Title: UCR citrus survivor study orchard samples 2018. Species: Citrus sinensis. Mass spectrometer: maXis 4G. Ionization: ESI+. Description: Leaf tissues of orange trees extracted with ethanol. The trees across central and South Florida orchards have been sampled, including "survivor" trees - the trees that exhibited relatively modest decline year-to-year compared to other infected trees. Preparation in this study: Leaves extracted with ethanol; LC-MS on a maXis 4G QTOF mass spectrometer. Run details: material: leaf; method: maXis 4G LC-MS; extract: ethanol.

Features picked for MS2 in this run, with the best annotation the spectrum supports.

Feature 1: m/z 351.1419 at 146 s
strong (>30%): 127.0007 [C3H4NaO4+] 247.1314 [C13H20NaO3+ (loss of C3H4O4)] 351.1410 [precursor]
medium (5-30%): 81.0336 [C5H5O+] 85.0282 [C4H5O2+] 105.0703 [C8H9+] 123.0563 127.0385 [C6H7O3+] 151.0726 [C7H12NaO2+] 185.1138 223.0750 [C15H11O2+ (loss of CH13NaO5)] 231.0497 [C9H11O7+ (loss of C7H13Na)] 248.1345 265.1387 287.1357 349.1404 349.2776
weak (<5%): 109.1022 [C8H13+]
Best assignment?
The ion is C16H24NaO7+.
Chance of each structure for C16H24O7 [M+Na]+: Rhododendrin, CC(CCc1ccc(O)cc1)OC1OC(CO)C(O)C(O)C1O: 0.11; CCC(C)OC1OC(CO)C(O)C(O)C1Oc1ccc(O)cc1: 0.03; none of these: 0.86

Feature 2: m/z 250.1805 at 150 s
strong (>30%): 250.1805 [precursor]
medium (5-30%): 107.0851 [C8H11+ (loss of C7H13NO2)] 116.0703 [C5H10NO2+ (loss of C10H14)] 135.1166 [C10H15+ (loss of C5H9NO2)] 136.1119 [C9H14N+ (loss of C6H10O2)] 166.0852 181.1108 [C10H15NO2+•] 182.1183 [C10H16NO2+ (loss of C5H8)]
weak (<5%): 81.0362 81.0701 [C6H9+ (loss of C9H15NO2)] 85.0280 [C4H5O2+ (loss of C11H19N)] 93.0687 97.0297 127.0383 137.1153 137.1309 156.1006 168.0994
Best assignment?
Likely formula C15H23NO2 ([M+H]+, ion C15H24NO2+). Class: Carboxylic acids and derivatives.

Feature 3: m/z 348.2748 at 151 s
strong (>30%): 348.2755 [precursor]
medium (5-30%): 330.2643 [C18H36NO4+ (loss of H2O)]
weak (<5%): 81.0694 [C6H9+] 93.0699 [C7H9+] 95.0857 [C7H11+] 105.0687 121.1012 [C9H13+] 131.0856 [C10H11+] 135.1180 247.1291 276.2307 294.2424 [C18H32NO2+ (loss of 3 H2O)] 310.2380 312.2539 [C18H34NO3+ (loss of 2 H2O)] 328.2513 329.1111 331.2673 346.2597
Identity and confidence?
Likely formula C18H37NO5 ([M+H]+, ion C18H38NO5+).

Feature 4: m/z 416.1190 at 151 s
strong (>30%): 127.0382 [C6H7O3+] 136.0390 [C7H6NO2+] 168.0666 [C8H10NO3+] 416.1181 [precursor]
medium (5-30%): 85.0279 [C4H5O2+] 87.0059 93.0697 [C7H9+] 99.0436 [C5H7O2+] 105.0170 109.0273 121.1014 [C9H13+] 133.1029 145.0502 [C6H9O4+] 151.1130 159.0313 [C9H5NO2+•] 167.1069 [C10H15O2+] 169.0697 231.0492
Best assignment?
Likely formula C17H21NO11 ([M+H]+, ion C17H22NO11+).

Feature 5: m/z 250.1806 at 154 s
strong (>30%): 136.1125 [C9H14N+ (loss of C6H10O2)] 250.1804 [precursor]
medium (5-30%): 107.0860 [C8H11+ (loss of C7H13NO2)] 116.0707 [C5H10NO2+ (loss of C10H14)] 135.1171 [C10H15+ (loss of C5H9NO2)] 137.1162 166.0858 [C9H12NO2+ (loss of C6H12)] 181.1088 182.1171 [C10H16NO2+ (loss of C5H8)]
weak (<5%): 81.0695 [C6H9+ (loss of C9H15NO2)] 93.0698 [C7H9+ (loss of C8H15NO2)] 105.0172 114.0548 [C5H8NO2+ (loss of C10H16)] 127.0388 137.1333 [C10H17+ (loss of C5H7NO2)] 156.0994 167.0912 168.1030 [C9H14NO2+ (loss of C6H10)]
Best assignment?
Likely formula C15H23NO2 ([M+H]+, ion C15H24NO2+). Class: Carboxylic acids and derivatives.

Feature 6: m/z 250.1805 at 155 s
strong (>30%): 250.1806 [precursor]
medium (5-30%): 93.0699 [C7H9+ (loss of C8H15NO2)] 107.0840 116.0709 [C5H10NO2+ (loss of C10H14)] 127.0387 135.1167 [C10H15+ (loss of C5H9NO2)] 136.1122 [C9H14N+ (loss of C6H10O2)] 166.0860 [C9H12NO2+ (loss of C6H12)] 181.1104 [C10H15NO2+•] 182.1167
weak (<5%): 81.0691 [C6H9+ (loss of C9H15NO2)] 85.0289 [C4H5O2+ (loss of C11H19N)] 114.0550 [C5H8NO2+ (loss of C10H16)] 120.0837 137.1169 137.1323 [C10H17+ (loss of C5H7NO2)] 167.0880 168.1021 [C9H14NO2+ (loss of C6H10)]
What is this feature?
Likely formula C15H23NO2 ([M+H]+, ion C15H24NO2+). Class: Carboxylic acids and derivatives.

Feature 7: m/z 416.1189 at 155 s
strong (>30%): 127.0403 136.0392 [C7H6NO2+] 168.0658 [C8H10NO3+] 416.1184 [precursor]
medium (5-30%): 85.0279 [C4H5O2+] 107.0858 [C8H11+] 109.0274 109.0640 [C7H9O+] 121.0998 145.0492 [C6H9O4+] 149.0968 [C10H13O+] 151.1140 159.0292 [C6H7O5+] 167.1075 [C10H15O2+] 169.0664 169.1205 231.0472 348.0688 [C13H16O11+•]
Identity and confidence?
Likely formula C17H21NO11 ([M+H]+, ion C17H22NO11+).

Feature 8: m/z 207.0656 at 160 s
strong (>30%): 119.0492 [C8H7O+ (loss of C3H4O3)] 147.0440 [C9H7O2+ (loss of C2H4O2)] 175.0386 [C10H7O3+ (loss of CH4O)] 207.0658 [precursor]
medium (5-30%): 91.0545 [C7H7+ (loss of C4H4O4)] 149.0242 [C8H5O3+ (loss of C3H6O)] 176.0434 179.0689
weak (<5%): 132.0199 148.0480
What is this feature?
The ion is C11H11O4+. Class: Cinnamic acids and derivatives. Possibly formed in the source.

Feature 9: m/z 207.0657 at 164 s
strong (>30%): 119.0490 [C8H7O+ (loss of C3H4O3)] 147.0447 [C9H7O2+ (loss of C2H4O2)] 175.0389 [C10H7O3+ (loss of CH4O)] 207.0659 [precursor]
medium (5-30%): 91.0533 132.0196 176.0438 179.0696 [C10H11O3+ (loss of CO)]
weak (<5%): 120.0539 149.0232 [C8H5O3+ (loss of C3H6O)] 164.0469
Which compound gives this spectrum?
The ion is C11H11O4+. Class: Cinnamic acids and derivatives. Possibly formed in the source.

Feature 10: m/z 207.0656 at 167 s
strong (>30%): 119.0492 [C8H7O+ (loss of C3H4O3)] 147.0445 [C9H7O2+ (loss of C2H4O2)] 175.0395 [C10H7O3+ (loss of CH4O)] 207.0659 [precursor]
medium (5-30%): 91.0540 [C7H7+ (loss of C4H4O4)] 132.0206 149.0240 [C8H5O3+ (loss of C3H6O)] 176.0432 179.0711 [C10H11O3+ (loss of CO)]
weak (<5%): 148.0470 157.0398
Identity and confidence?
The ion is C11H11O4+. Class: Cinnamic acids and derivatives. Possibly formed in the source.

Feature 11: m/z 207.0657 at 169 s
strong (>30%): 147.0439 [C9H7O2+ (loss of C2H4O2)] 175.0394 [C10H7O3+ (loss of CH4O)] 207.0660 [precursor]
medium (5-30%): 91.0550 [C7H7+ (loss of C4H4O4)] 119.0499 [C8H7O+ (loss of C3H4O3)] 176.0432
weak (<5%): 132.0204 135.0434 [C8H7O2+ (loss of C3H4O2)] 149.0229 [C8H5O3+ (loss of C3H6O)] 151.0752 [C9H11O2+ (loss of C2O2)] 157.0380 179.0710 [C10H11O3+ (loss of CO)]
Best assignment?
The ion is C11H11O4+. Class: Cinnamic acids and derivatives.

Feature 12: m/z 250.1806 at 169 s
strong (>30%): 250.1810 [precursor]
medium (5-30%): 136.1123 [C9H14N+ (loss of C6H10O2)] 166.0866 [C9H12NO2+ (loss of C6H12)] 181.1103 [C10H15NO2+•] 182.1176 [C10H16NO2+ (loss of C5H8)]
weak (<5%): 93.0709 [C7H9+ (loss of C8H15NO2)] 107.0855 [C8H11+ (loss of C7H13NO2)] 116.0717 120.0796 135.1188 137.1162 167.0903 168.1003 183.1206 194.1177 [C11H16NO2+ (loss of C4H8)]
Identity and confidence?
Likely formula C15H23NO2 ([M+H]+, ion C15H24NO2+). Class: Carboxylic acids and derivatives.

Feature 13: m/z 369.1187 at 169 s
strong (>30%): 175.0395 [C10H7O3+ (loss of C7H14O6)] 207.0658 [C11H11O4+ (loss of C6H10O5)]
medium (5-30%): 119.0496 [C8H7O+] 147.0433 [C9H7O2+] 160.0384 208.0679 351.1095 369.1182 [precursor]
What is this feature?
The ion is C17H21O9+. Class: Cinnamic acids and derivatives.

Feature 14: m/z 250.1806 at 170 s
strong (>30%): 250.1809 [precursor]
medium (5-30%): 136.1120 [C9H14N+ (loss of C6H10O2)] 166.0868 [C9H12NO2+ (loss of C6H12)] 181.1106 [C10H15NO2+•] 182.1176 [C10H16NO2+ (loss of C5H8)]
weak (<5%): 93.0703 [C7H9+ (loss of C8H15NO2)] 107.0862 [C8H11+ (loss of C7H13NO2)] 120.0811 [C8H10N+ (loss of C7H14O2)] 137.1152 167.0901 168.1021 [C9H14NO2+ (loss of C6H10)] 183.1218
Identity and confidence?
Likely formula C15H23NO2 ([M+H]+, ion C15H24NO2+). Class: Carboxylic acids and derivatives.

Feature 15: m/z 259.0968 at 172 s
strong (>30%): 229.0499 [C13H9O4+ (loss of C2H6)] 259.0968 [precursor]
medium (5-30%): 205.0505 [C11H9O4+ (loss of C4H6)] 213.0556 [C13H9O3+ (loss of C2H6O)] 227.0706 [C14H11O3+ (loss of CH4O)]
weak (<5%): 145.0658 [C10H9O+ (loss of C5H6O3)] 157.0652 [C11H9O+ (loss of C4H6O3)] 173.0583 189.0533 201.0551 [C12H9O3+ (loss of C3H6O)] 203.0331 217.0518 228.0758 229.0863 [C14H13O3+ (loss of CH2O)] 230.0542 243.0667 244.0721 245.0761
Identity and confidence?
Likely formula C15H14O4 ([M+H]+, ion C15H15O4+). Class: Coumarins and derivatives.
Chance of each structure for C15H14O4 [M+H]+: Xanthoxyletin, COc1c2c(cc3oc(=O)ccc13)OC(C)(C)C=C2: 0.24; 5-Methoxyseselin, COc1cc2c(c3oc(=O)ccc13)C=CC(C)(C)O2: 0.07; none of these: 0.69

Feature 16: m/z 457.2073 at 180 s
strong (>30%): 189.1274 [C13H17O+] 191.1429 [C13H19O+] 209.1535 [C13H21O2+]
medium (5-30%): 109.0288 [C6H5O2+] 127.0386 [C6H7O3+] 133.1015 [C10H13+] 149.0964 [C10H13O+] 149.1328 [C11H17+] 151.1111 [C10H15O+] 159.0291 [C6H7O5+] 159.0805 [C11H11O+] 165.1282 [C11H17O+] 173.1311 174.1039 [C12H14O+•] 190.1321 193.1589 [C13H21O+] 210.1594 229.0861 [C14H13O3+]
Annotation?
Likely formula C22H32O10 ([M+H]+, ion C22H33O10+).
Chance of each structure for C22H32O10 [M+H]+: CC1=CC(=O)CC(C)(C)C1C=CC(C)OC1OC(COC(=O)CC(=O)O)C(O)C(O)C1O (in silico): 0.19; none of these: 0.81

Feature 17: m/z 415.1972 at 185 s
strong (>30%): 119.0862 [C9H11+] 121.1012 [C9H13+] 149.0966 [C10H13O+] 167.1071 [C10H15O2+] 311.1501 [C16H23O6+ (loss of C4H8O3)]
medium (5-30%): 93.0700 [C7H9+] 120.0896 122.1051 127.0389 [C6H7O3+] 129.0550 [C6H9O3+] 131.0847 145.0498 [C6H9O4+] 150.1004 168.1108 283.1547 [C15H23O5+ (loss of C5H8O4)] 293.1410 312.1539
weak (<5%): 85.0270
Identity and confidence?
The ion is C20H31O9+.

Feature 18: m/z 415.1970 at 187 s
strong (>30%): 93.0701 [C7H9+] 119.0857 [C9H11+] 121.1011 [C9H13+] 149.0965 [C10H13O+] 167.1075 [C10H15O2+] 311.1500 [C16H23O6+ (loss of C4H8O3)]
medium (5-30%): 105.0351 109.0284 [C6H5O2+] 122.1038 127.0397 [C6H7O3+] 129.0569 145.0493 [C6H9O4+] 150.0996 165.0910 [C10H13O2+] 168.1095 283.1534 [C15H23O5+ (loss of C5H8O4)] 293.1405 312.1529
Annotation?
The ion is C20H31O9+.

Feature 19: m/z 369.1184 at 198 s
strong (>30%): 207.0656 [C11H11O4+ (loss of C6H10O5)]
medium (5-30%): 119.0479 147.0436 [C9H7O2+] 175.0385 [C10H7O3+ (loss of C7H14O6)] 176.0406 208.0678 351.1084 [C17H19O8+ (loss of H2O)] 352.1115 369.1196 [precursor]
weak (<5%): 85.0278 [C4H5O2+]
Which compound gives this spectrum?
The ion is C17H21O9+. Class: Cinnamic acids and derivatives.

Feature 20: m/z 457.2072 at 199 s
strong (>30%): 191.1433 [C13H19O+] 211.1698 [C13H23O2+]
medium (5-30%): 135.1160 [C10H15+] 145.0495 [C6H9O4+] 147.1165 [C11H15+] 175.1488 [C13H19+] 177.0546 [C10H9O3+] 192.1486 209.1548 [C13H21O2+] 229.0863 [C14H13O3+] 230.0894 457.2041 [precursor]
weak (<5%): 121.1021 [C9H13+] 149.1358 173.1329 [C13H17+]
Which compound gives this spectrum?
The ion is C22H33O10+.

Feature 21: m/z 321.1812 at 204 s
strong (>30%): 86.0963 [C5H12N+] 120.0807 [C8H10N+] 128.1073 [C7H14NO+ (loss of C10H11NO3)] 156.1021 [C8H14NO2+ (loss of C9H11NO2)] 166.0869 [C9H12NO2+ (loss of C8H13NO2)]
medium (5-30%): 167.0898 281.0782
Identity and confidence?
Likely formula C17H24N2O4 ([M+H]+, ion C17H25N2O4+).
Chance of each structure for C17H24N2O4 [M+H]+: CC(=O)NC(CC(C)C)C(=O)NC(Cc1ccccc1)C(=O)O: 0.20; CCC(C)C(NC(C)=O)C(=O)NC(Cc1ccccc1)C(=O)O (in silico): 0.16; none of these: 0.64

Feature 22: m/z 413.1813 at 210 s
strong (>30%): 83.0497 [C5H7O+] 121.0642 [C8H9O+] 125.0590 [C7H9O2+] 143.0696 [C7H11O3+] 145.1000 173.0958 [C12H13O+] 187.1109 191.1062 [C12H15O2+] 205.1224 [C13H17O2+] 215.1061 [C14H15O2+ (loss of C6H14O7)] 233.1178 [C14H17O3+ (loss of C6H12O6)] 395.1683 413.1812 [precursor]
medium (5-30%): 81.0337 [C5H5O+] 109.0280 [C6H5O2+] 163.1138 197.0977 216.1085
Which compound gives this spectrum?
The ion is C20H29O9+.

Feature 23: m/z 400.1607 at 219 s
strong (>30%): 134.0600 [C8H8NO+]
medium (5-30%): 135.0627 152.0704 [C8H10NO2+] 296.1120 [C14H18NO6+ (loss of C4H8O3)] 400.1612 [precursor]
Identity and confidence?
Best ion formula, uncertain: C18H26NO9+.

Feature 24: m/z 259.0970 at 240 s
strong (>30%): 259.0970 [precursor]
medium (5-30%): 227.0706 [C14H11O3+ (loss of CH4O)] 229.0496 [C13H9O4+ (loss of C2H6)]
weak (<5%): 128.0632 161.0582 189.0545 [C11H9O3+ (loss of C4H6O)] 201.0551 [C12H9O3+ (loss of C3H6O)] 203.0313 205.0495 [C11H9O4+ (loss of C4H6)] 213.0558 [C13H9O3+ (loss of C2H6O)] 217.0484 228.0752 229.0850 230.0532 231.1048 241.0897 243.0639 244.0734 [C14H12O4+•]
Best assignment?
Likely formula C15H14O4 ([M+H]+, ion C15H15O4+). Class: Coumarins and derivatives.
Chance of each structure for C15H14O4 [M+H]+: Xanthoxyletin, COc1c2c(cc3oc(=O)ccc13)OC(C)(C)C=C2: 0.24; 5-Methoxyseselin, COc1cc2c(c3oc(=O)ccc13)C=CC(C)(C)O2: 0.07; none of these: 0.69

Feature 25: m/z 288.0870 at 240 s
strong (>30%): 258.0407 [C13H8NO5+ (loss of C2H6)] 273.0628 [C14H11NO5+•] 288.0872 [precursor]
medium (5-30%): 227.0580 [C13H9NO3+•] 229.0835 230.0442 [C12H8NO4+ (loss of C3H6O)] 255.0573 274.0702 [C14H12NO5+ (loss of CH2)]
weak (<5%): 144.0441 [C9H6NO+ (loss of C6H8O4)] 152.0691 161.1285 179.0878 183.0686 190.1249 244.0670 245.1230 256.0393 259.0396
Annotation?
Likely formula C15H13NO5 ([M+H]+, ion C15H14NO5+).
Chance of each structure for C15H13NO5 [M+H]+: Citrusinine II, COc1c(O)cc(O)c2c(=O)c3cccc(O)c3n(C)c12: 0.24; COc1c(O)cc(OC)c2c(=O)c3cccc(O)c3[nH]c12 (in silico): 0.05; none of these: 0.71

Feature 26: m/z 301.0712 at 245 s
strong (>30%): 286.0468 [C15H10O6+•] 301.0715 [precursor]
medium (5-30%): 168.0055 [C7H4O5+•] 258.0533 [C14H10O5+•] 287.0517
weak (<5%): 181.0870 216.0701 232.1121 284.1655
Which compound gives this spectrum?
The ion is C16H13O6+. Class: Flavonoids.

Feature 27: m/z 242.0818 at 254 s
strong (>30%): 242.0816 [precursor]
medium (5-30%): 227.0587 [C13H9NO3+•]
weak (<5%): 158.0527 167.0737 [C12H9N+•] 168.0828 170.0576 172.0757 [C11H10NO+ (loss of C3H2O2)] 185.0498 186.0545 [C11H8NO2+ (loss of C3H4O)] 196.0741 197.0714 199.0675 200.0718 [C12H10NO2+ (loss of C2H2O)] 201.0527 203.0740 213.0603 224.0705 [C14H10NO2+ (loss of H2O)] 228.0597
Best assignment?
The ion is C14H12NO3+.
Chance of each structure for C14H11NO3 [M+H]+: Koeniginequinone A, COc1ccc2c3c([nH]c2c1)C(=O)C=C(C)C3=O: 0.08; 1,3-dihydroxy-N-methylacridone, Cn1c2ccccc2c(=O)c2c(O)cc(O)cc21: 0.08; 8-methoxy-3-methyl-9H-carbazole-1,4-dione, COc1cccc2c3c([nH]c12)C(=O)C=C(C)C3=O: 0.06; 1,3-dihydroxy-5-methyl-10H-acridin-9-one, Cc1cccc2c(=O)c3c(O)cc(O)cc3[nH]c12: 0.03; none of these: 0.75

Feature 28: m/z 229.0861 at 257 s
strong (>30%): 229.0862 [precursor]
medium (5-30%): 175.0392 [C10H7O3+ (loss of C4H6)] 213.0556 [C13H9O3+ (loss of CH4)]
weak (<5%): 131.0489 [C9H7O+ (loss of C5H6O2)] 147.0442 [C9H7O2+ (loss of C5H6O)] 155.0848 [C12H11+ (loss of C2H2O3)] 159.0444 [C10H7O2+ (loss of C4H6O)] 171.0432 176.0396 185.0606 [C12H9O2+ (loss of C2H4O)] 186.0654 187.0396 [C11H7O3+ (loss of C3H6)] 189.0543 [C11H9O3+ (loss of C3H4)] 201.0570 201.0895 211.0745 214.0598 215.0662
What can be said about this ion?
Likely formula C14H12O3 ([M+H]+, ion C14H13O3+). Class: Coumarins and derivatives.
Chance of each structure for C14H12O3 [M+H]+: Seselin, CC1(C)C=Cc2c(ccc3ccc(=O)oc23)O1: 0.10; Xanthyletin, CC1(C)C=Cc2cc3ccc(=O)oc3cc2O1: 0.10; none of these: 0.80

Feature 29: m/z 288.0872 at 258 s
strong (>30%): 273.0631 [C14H11NO5+•] 288.0873 [precursor]
medium (5-30%): 216.0657 [C12H10NO3+ (loss of C3H4O2)] 230.0445 [C12H8NO4+ (loss of C3H6O)] 245.0676 [C13H11NO4+•]
weak (<5%): 184.0384 202.0469 212.0354 274.0675 275.0735
Annotation?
Likely formula C15H13NO5 ([M+H]+, ion C15H14NO5+).
